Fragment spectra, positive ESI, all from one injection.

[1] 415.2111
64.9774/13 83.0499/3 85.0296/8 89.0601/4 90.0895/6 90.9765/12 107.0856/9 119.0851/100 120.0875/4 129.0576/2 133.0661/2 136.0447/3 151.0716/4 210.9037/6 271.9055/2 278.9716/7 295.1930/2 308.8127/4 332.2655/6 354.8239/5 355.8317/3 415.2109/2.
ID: Composition C24H31O6+; not identified further.
Assigned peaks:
107.0856 C8H11+
119.0851 C9H11+
415.2109 C24H31O6+ (precursor)
Candidates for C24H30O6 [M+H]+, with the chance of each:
15% Austinoneol, C=C1C2(C)CC3=C(C)C4(C=CC(=O)OC4(C)C)CCC3(C)C1(C(=O)OC)C(=O)C2O
85% not listed

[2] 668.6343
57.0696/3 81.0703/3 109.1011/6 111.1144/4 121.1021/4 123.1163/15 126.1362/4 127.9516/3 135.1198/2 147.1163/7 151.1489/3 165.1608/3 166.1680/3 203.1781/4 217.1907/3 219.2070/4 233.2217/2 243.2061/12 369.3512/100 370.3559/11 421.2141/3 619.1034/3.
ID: Lipid: CE 18:1 (C45H78O2, [M+NH4]+).
Assigned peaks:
109.1011 C8H13+
123.1163 C9H15+
147.1163 C11H15+
369.3512 C27H45+

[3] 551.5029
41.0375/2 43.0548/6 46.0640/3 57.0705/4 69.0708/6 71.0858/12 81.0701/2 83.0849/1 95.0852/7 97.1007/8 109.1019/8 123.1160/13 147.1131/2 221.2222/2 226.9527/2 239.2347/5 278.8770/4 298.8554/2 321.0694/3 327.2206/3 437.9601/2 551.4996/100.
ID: Composition C35H67O4+; not identified further.
Assigned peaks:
41.0375 C3H5+
43.0548 C3H7+
57.0705 C4H9+
71.0858 C5H11+
81.0701 C6H9+
83.0849 C6H11+
95.0852 C7H11+
97.1007 C7H13+
109.1019 C8H13+
123.1160 C9H15+
551.4996 C35H67O4+ (precursor)

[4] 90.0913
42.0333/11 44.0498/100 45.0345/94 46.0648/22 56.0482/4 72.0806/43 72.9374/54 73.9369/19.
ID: C4H12NO+; most likely C4H11NO as [M+H]+. No structure assigned. Likely class: Organonitrogen compounds.
Assigned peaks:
42.0333 C2H4N+ (loss of C2H8O)
44.0498 C2H6N+ (loss of C2H6O)
46.0648 C2H8N+ (loss of C2H4O)
72.0806 C4H10N+ (loss of H2O)
Candidates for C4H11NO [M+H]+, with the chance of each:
34% 2-(ethylamino)ethanol, CCNCCO
19% Dimethylethanolamine, CN(C)CCO
47% not listed

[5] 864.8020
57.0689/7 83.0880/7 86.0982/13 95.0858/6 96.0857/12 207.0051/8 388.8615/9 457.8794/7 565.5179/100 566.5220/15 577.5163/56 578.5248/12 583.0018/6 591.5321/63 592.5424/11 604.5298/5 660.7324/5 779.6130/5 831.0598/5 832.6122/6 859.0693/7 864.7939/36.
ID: Composition C54H106NO6+; not identified further.
Assigned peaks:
57.0689 C4H9+
95.0858 C7H11+
565.5179 C36H69O4+
577.5163 C37H69O4+
591.5321 C38H71O4+
864.7939 C54H106NO6+ (precursor)

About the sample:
Organism or sample type: Homo sapiens
Acquired on: 6545 Q-TOF LC/MS
Study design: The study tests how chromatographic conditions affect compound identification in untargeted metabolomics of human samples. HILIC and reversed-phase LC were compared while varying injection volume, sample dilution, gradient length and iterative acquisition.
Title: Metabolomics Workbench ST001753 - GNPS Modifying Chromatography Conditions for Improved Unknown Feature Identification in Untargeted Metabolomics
Tags: GNPS
Accession: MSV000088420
